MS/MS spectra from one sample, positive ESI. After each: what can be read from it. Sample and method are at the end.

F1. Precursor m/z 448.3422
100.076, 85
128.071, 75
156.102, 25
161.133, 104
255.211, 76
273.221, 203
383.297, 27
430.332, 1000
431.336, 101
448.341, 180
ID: Ion formula C27H46NO4+; adduct and structure open. Estimated probability 1.00. Retention time: 223 s.
Peak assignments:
m/z 100.076 C5H10NO+
m/z 128.071 C6H10NO2+
m/z 161.133 C12H17+
m/z 255.211 C19H27+
m/z 273.221 C19H29O+
m/z 430.332 C27H44NO3+ (H2O lost)
m/z 448.341 C27H46NO4+ precursor

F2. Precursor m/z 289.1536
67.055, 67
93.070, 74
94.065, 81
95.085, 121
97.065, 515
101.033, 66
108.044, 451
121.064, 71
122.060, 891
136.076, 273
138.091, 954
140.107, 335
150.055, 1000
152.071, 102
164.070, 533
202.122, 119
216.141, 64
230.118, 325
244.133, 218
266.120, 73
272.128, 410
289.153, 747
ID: Ion formula C16H21N2O3+; adduct and structure open. Estimated probability 0.99. Retention time: 210 s.
Peak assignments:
m/z 67.055 C5H7+
m/z 93.070 C7H9+
m/z 94.065 C6H8N+
m/z 95.085 C7H11+
m/z 97.065 C6H9O+
m/z 108.044 C6H6NO+
m/z 121.064 C8H9O+
m/z 122.060 C7H8NO+
m/z 136.076 C8H10NO+
m/z 138.091 C8H12NO+
m/z 140.107 C8H14NO+
m/z 150.055 C8H8NO2+
m/z 152.071 C8H10NO2+
m/z 164.070 C9H10NO2+
m/z 202.122 C13H16NO+ (C3H5NO2 lost)
m/z 230.118 C14H16NO2+ (C2H5NO lost)
m/z 244.133 C15H18NO2+ (CH3NO lost)
m/z 272.128 C16H18NO3+ (NH3 lost)
m/z 289.153 C16H21N2O3+ precursor

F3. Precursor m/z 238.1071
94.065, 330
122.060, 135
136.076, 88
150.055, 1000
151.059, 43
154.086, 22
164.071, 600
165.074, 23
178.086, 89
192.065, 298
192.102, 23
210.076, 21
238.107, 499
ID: Ion formula C12H16NO4+; adduct and structure open. Estimated probability 1.00. Retention time: 230 s.
Peak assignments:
m/z 94.065 C6H8N+
m/z 122.060 C7H8NO+
m/z 136.076 C8H10NO+
m/z 150.055 C8H8NO2+ (C4H8O2 lost)
m/z 164.071 C9H10NO2+ (C3H6O2 lost)
m/z 178.086 C10H12NO2+ (C2H4O2 lost)
m/z 192.065 C10H10NO3+ (C2H6O lost)
m/z 238.107 C12H16NO4+ precursor

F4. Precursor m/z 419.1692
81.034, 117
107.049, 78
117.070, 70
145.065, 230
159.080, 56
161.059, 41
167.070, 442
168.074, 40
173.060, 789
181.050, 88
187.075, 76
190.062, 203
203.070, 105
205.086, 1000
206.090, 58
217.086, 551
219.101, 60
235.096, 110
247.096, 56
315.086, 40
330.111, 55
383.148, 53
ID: Formula C22H26O8, ion [M+H]+. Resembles syringaresinol (COc1cc(C2OCC3C(c4cc(OC)c(O)c(OC)c4)OCC23)cc(OC)c1O) but not peak for peak; possibly an isomer. Retention time: 192 s.
Peak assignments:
m/z 117.070 C9H9+
m/z 145.065 C10H9O+
m/z 159.080 C11H11O+
m/z 161.059 C10H9O2+
m/z 167.070 C9H11O3+
m/z 173.060 C11H9O2+
m/z 187.075 C12H11O2+
m/z 190.062 C11H10O3+•
m/z 203.070 C12H11O3+
m/z 205.086 C12H13O3+
m/z 217.086 C13H13O3+
m/z 235.096 C13H15O4+
m/z 315.086 C17H15O6+
m/z 383.148 C22H23O6+ (2 H2O lost)

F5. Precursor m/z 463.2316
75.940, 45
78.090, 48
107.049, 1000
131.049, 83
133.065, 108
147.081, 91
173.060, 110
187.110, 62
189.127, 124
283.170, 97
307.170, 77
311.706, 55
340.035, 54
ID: Formula C25H34O8, ion [M+H]+. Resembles 2-[1,7-bis(4-hydroxyphenyl)heptan-3-yloxy]-6-(hydroxymethyl)oxane-3,4,5-triol (C(CCc1ccc(O)cc1)CC(CCc1ccc(O)cc1)OC1OC(CO)C(O)C(O)C1O) but not peak for peak; possibly an isomer. Retention time: 229 s.
Peak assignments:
m/z 107.049 C7H7O+
m/z 131.049 C9H7O+
m/z 133.065 C9H9O+
m/z 147.081 C10H11O+
m/z 173.060 C11H9O2+
m/z 189.127 C13H17O+
m/z 283.170 C19H23O2+

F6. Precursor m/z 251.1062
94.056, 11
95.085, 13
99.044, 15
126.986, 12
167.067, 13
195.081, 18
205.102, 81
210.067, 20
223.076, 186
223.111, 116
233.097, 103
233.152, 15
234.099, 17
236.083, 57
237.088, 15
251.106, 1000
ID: Ion formula C17H15O2+; adduct and structure open. Estimated probability 1.00. Retention time: 209 s.
Peak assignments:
m/z 99.044 C5H7O2+
m/z 195.081 C14H11O+ (C3H4O lost)
m/z 205.102 C16H13+ (CH2O2 lost)
m/z 210.067 C14H10O2+•
m/z 223.076 C15H11O2+ (C2H4 lost)
m/z 223.111 C16H15O+ (CO lost)
m/z 233.097 C17H13O+ (H2O lost)
m/z 236.083 C16H12O2+•
m/z 251.106 C17H15O2+ precursor

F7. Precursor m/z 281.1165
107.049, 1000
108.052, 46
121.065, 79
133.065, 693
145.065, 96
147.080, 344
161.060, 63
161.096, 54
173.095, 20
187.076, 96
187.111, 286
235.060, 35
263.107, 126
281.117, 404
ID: Ion formula C18H17O3+; adduct and structure open. Estimated probability 1.00. Retention time: 197 s.
Peak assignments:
m/z 107.049 C7H7O+
m/z 121.065 C8H9O+
m/z 133.065 C9H9O+
m/z 145.065 C10H9O+
m/z 147.080 C10H11O+
m/z 161.060 C10H9O2+
m/z 161.096 C11H13O+
m/z 187.076 C12H11O2+ (C6H6O lost)
m/z 263.107 C18H15O2+ (H2O lost)
m/z 281.117 C18H17O3+ precursor

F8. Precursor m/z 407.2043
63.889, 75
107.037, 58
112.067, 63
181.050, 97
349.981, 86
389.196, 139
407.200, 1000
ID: No confident match or formula. Retention time: 223 s.

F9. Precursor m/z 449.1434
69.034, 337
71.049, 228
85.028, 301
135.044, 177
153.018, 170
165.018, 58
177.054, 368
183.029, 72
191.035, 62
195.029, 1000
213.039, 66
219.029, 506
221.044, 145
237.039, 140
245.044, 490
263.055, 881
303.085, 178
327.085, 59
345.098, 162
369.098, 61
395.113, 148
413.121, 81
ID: Ion formula C22H25O10+; adduct and structure open. Estimated probability 1.00. Retention time: 196 s.
Peak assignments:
m/z 69.034 C4H5O+
m/z 71.049 C4H7O+
m/z 85.028 C4H5O2+
m/z 135.044 C8H7O2+
m/z 153.018 C7H5O4+
m/z 165.018 C8H5O4+
m/z 177.054 C10H9O3+
m/z 183.029 C8H7O5+
m/z 191.035 C10H7O4+
m/z 195.029 C9H7O5+
m/z 213.039 C9H9O6+
m/z 219.029 C11H7O5+
m/z 221.044 C11H9O5+
m/z 237.039 C11H9O6+
m/z 245.044 C13H9O5+
m/z 263.055 C13H11O6+
m/z 303.085 C16H15O6+
m/z 345.098 C18H17O7+
m/z 369.098 C20H17O7+ (C2H8O3 lost)
m/z 395.113 C22H19O7+ (3 H2O lost)
m/z 413.121 C22H21O8+ (2 H2O lost)

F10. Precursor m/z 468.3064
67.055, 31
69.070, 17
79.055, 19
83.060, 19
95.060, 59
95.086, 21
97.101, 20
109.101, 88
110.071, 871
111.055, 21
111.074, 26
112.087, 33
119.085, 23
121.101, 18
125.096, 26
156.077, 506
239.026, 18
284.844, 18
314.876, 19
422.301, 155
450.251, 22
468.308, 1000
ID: Ion C24H42N3O6+, likely [M+H]+ of C24H41N3O6; structure open. Likely class: Carboxylic acids and derivatives. Estimated probability 0.93. Retention time: 223 s.
Peak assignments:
m/z 95.060 C5H7N2+
m/z 109.101 C8H13+
m/z 110.071 C5H8N3+
m/z 156.077 C6H10N3O2+
m/z 422.301 C23H40N3O4+ (CH2O2 lost)
m/z 468.308 C24H42N3O6+ precursor

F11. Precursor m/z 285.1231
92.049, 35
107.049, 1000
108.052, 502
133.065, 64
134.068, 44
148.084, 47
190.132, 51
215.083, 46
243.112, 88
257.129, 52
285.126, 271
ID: Tentative composition C16H17N2O3+. Estimated probability 0.77. Retention time: 235 s.
Peak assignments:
m/z 107.049 C7H7O+
m/z 133.065 C9H9O+
m/z 243.112 C14H15N2O2+ (C2H2O lost)
m/z 257.129 C15H17N2O2+ (CO lost)
m/z 285.126 C16H17N2O3+ precursor
Chance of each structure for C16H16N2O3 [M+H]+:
N-(4-acetamidophenyl)-2-(4-hydroxyphenyl)acetamide, CC(=O)Nc1ccc(NC(=O)Cc2ccc(O)cc2)cc1, p=12%
other, p=88%

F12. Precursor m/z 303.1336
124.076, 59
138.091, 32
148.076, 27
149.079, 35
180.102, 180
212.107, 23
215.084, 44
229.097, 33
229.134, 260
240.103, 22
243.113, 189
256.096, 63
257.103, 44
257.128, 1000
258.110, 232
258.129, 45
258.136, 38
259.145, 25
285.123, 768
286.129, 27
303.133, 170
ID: Ion C16H19N2O4+, likely [M+H]+ of C16H18N2O4; structure open. Estimated probability 0.89. Retention time: 215 s.
Peak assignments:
m/z 124.076 C7H10NO+
m/z 180.102 C10H14NO2+
m/z 229.134 C14H17N2O+ (C2H2O3 lost)
m/z 243.113 C14H15N2O2+ (C2H4O2 lost)
m/z 256.096 C15H14NO3+ (CH5NO lost)
m/z 257.128 C15H17N2O2+ (CH2O2 lost)
m/z 285.123 C16H17N2O3+ (H2O lost)
m/z 303.133 C16H19N2O4+ precursor
Chance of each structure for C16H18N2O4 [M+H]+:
C=CC1=C(C)C(=CC2=C(C)C(CCC(=O)O)C(=O)N2)NC1=O, p=17%
other, p=83%

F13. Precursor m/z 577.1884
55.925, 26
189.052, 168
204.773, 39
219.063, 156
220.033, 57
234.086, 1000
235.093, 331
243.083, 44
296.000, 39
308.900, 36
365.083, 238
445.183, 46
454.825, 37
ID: Ion C26H34NaO13+, likely [M+Na]+ of C26H34O13; structure open. Estimated probability 0.97. Retention time: 187 s.
Peak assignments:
m/z 189.052 C9H10NaO3+
m/z 219.063 C10H12NaO4+
m/z 234.086 C11H15NaO4+•
m/z 235.093 C11H16NaO4+
m/z 243.083 C9H16NaO6+
m/z 365.083 C15H18NaO9+
m/z 445.183 C22H30NaO8+
Chance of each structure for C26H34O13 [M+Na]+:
COc1cc(C(=O)OCC2OC(Oc3c(OC)cc(CCCO)cc3OC)C(O)C(O)C2O)cc(OC)c1O (in silico), p=20%
other, p=80%

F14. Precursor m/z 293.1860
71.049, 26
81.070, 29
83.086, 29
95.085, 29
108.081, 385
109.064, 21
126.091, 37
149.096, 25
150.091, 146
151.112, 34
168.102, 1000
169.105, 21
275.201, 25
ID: Ion formula C16H25N2O3+; adduct and structure open. Estimated probability 0.98. Retention time: 220 s.
Peak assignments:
m/z 108.081 C7H10N+
m/z 150.091 C9H12NO+
m/z 168.102 C9H14NO2+

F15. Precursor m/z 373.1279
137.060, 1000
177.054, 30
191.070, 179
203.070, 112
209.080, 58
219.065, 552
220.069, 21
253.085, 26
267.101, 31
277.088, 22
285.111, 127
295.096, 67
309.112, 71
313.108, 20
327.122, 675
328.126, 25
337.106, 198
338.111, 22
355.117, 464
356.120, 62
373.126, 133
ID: Ion formula C20H21O7+; adduct and structure open. Estimated probability 1.00. Retention time: 209 s.
Peak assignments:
m/z 137.060 C8H9O2+
m/z 191.070 C11H11O3+
m/z 203.070 C12H11O3+
m/z 209.080 C11H13O4+
m/z 219.065 C12H11O4+
m/z 285.111 C17H17O4+ (C3H4O3 lost)
m/z 295.096 C18H15O4+ (C2H6O3 lost)
m/z 309.112 C19H17O4+ (CH2O2 + H2O lost)
m/z 327.122 C19H19O5+ (CH2O2 lost)
m/z 337.106 C20H17O5+ (2 H2O lost)
m/z 355.117 C20H19O6+ (H2O lost)
m/z 373.126 C20H21O7+ precursor

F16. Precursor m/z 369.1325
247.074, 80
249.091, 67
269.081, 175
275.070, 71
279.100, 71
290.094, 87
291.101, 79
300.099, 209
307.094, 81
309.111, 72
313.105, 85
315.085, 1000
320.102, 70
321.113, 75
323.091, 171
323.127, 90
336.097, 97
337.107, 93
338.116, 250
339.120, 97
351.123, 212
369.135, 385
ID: Ion formula C21H21O6+; adduct and structure open. Estimated probability 0.99. Retention time: 192 s.
Peak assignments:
m/z 249.091 C17H13O2+
m/z 269.081 C16H13O4+
m/z 275.070 C18H11O3+ (C3H10O3 lost)
m/z 279.100 C18H15O3+ (C3H6O3 lost)
m/z 291.101 C19H15O3+ (C2H6O3 lost)
m/z 300.099 C17H16O5+•
m/z 309.111 C19H17O4+ (C2H4O2 lost)
m/z 315.085 C17H15O6+ (C4H6 lost)
m/z 321.113 C20H17O4+ (CH4O2 lost)
m/z 323.091 C19H15O5+ (C2H6O lost)
m/z 323.127 C20H19O4+ (CH2O2 lost)
m/z 337.107 C20H17O5+ (CH4O lost)
m/z 338.116 C20H18O5+•
m/z 351.123 C21H19O5+ (H2O lost)
m/z 369.135 C21H21O6+ precursor

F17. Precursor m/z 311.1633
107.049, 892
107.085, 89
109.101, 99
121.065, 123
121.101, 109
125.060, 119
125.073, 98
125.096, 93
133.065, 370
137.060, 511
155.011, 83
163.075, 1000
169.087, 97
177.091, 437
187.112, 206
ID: Ion formula C20H23O3+; adduct and structure open. Estimated probability 1.00. Retention time: 203 s.
Peak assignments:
m/z 107.049 C7H7O+
m/z 107.085 C8H11+
m/z 109.101 C8H13+
m/z 121.065 C8H9O+
m/z 121.101 C9H13+
m/z 125.060 C7H9O2+
m/z 125.096 C8H13O+
m/z 133.065 C9H9O+
m/z 137.060 C8H9O2+
m/z 163.075 C10H11O2+
m/z 177.091 C11H13O2+
m/z 187.112 C13H15O+

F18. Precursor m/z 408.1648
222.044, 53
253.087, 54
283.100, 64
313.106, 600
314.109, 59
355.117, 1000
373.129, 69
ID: Ion C20H26NO8+, likely [M+NH4]+ of C20H22O8; structure open. Estimated probability 0.94. Retention time: 216 s.
Peak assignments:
m/z 313.106 C18H17O5+ (C2H9NO3 lost)
m/z 355.117 C20H19O6+ (2 H2O + NH3 lost)
m/z 373.129 C20H21O7+ (H2O + NH3 lost)
Chance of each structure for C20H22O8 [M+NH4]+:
COc1cc(CCC(=O)O)cc(-c2cc(CCC(=O)O)cc(OC)c2O)c1O, p=19%
other, p=81%

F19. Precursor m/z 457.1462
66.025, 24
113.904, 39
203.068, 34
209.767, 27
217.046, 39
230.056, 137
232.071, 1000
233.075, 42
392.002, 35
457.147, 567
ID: Ion C22H26NaO9+, likely [M+Na]+ of C22H26O9; structure open. Estimated probability 0.91. Retention time: 212 s.
Peak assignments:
m/z 230.056 C11H11NaO4+•
m/z 232.071 C11H13NaO4+•
m/z 457.147 C22H26NaO9+ precursor
Chance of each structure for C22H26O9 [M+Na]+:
COc1cc(C(=O)C(CO)Oc2c(OC)cc(C=CCO)cc2OC)cc(OC)c1O (in silico), p=12%
COc1cc(C(O)C(CO)Oc2c(OC)cc(C=CCO)cc2OC)cc2c1OCO2 (in silico), p=5%
other, p=83%

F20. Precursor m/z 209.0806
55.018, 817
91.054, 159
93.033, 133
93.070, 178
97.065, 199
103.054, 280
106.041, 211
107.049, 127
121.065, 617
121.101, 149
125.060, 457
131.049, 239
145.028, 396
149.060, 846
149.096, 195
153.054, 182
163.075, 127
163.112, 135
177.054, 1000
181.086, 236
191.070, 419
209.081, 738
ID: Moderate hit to Sinapaldehyde, COc1cc(C=CC=O)cc(OC)c1O; C11H12O4 as [M+H]+. The formula is firmer than the structure. Retention time: 192 s.
Peak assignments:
m/z 55.018 C3H3O+
m/z 91.054 C7H7+
m/z 93.070 C7H9+
m/z 103.054 C8H7+
m/z 107.049 C7H7O+
m/z 121.065 C8H9O+ (C3H4O3 lost)
m/z 131.049 C9H7O+ (C2H6O3 lost)
m/z 145.028 C9H5O2+ (C2H8O2 lost)
m/z 149.060 C9H9O2+ (C2H4O2 lost)
m/z 153.054 C8H9O3+ (C3H4O lost)
m/z 177.054 C10H9O3+ (CH4O lost)
m/z 191.070 C11H11O3+ (H2O lost)
m/z 209.081 C11H13O4+ precursor

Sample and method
Organism: Homo sapiens
Mass spectrometer: Q Exactive
Extract: ethanol-water (9:1)
Time: visit 2
Method: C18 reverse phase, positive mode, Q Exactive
Material: stool
Treatment: baseline (normal sleep)
Project: ONR Primary - Stool
Keywords: metabolomics, GNPS, Humans, Sleep
MassIVE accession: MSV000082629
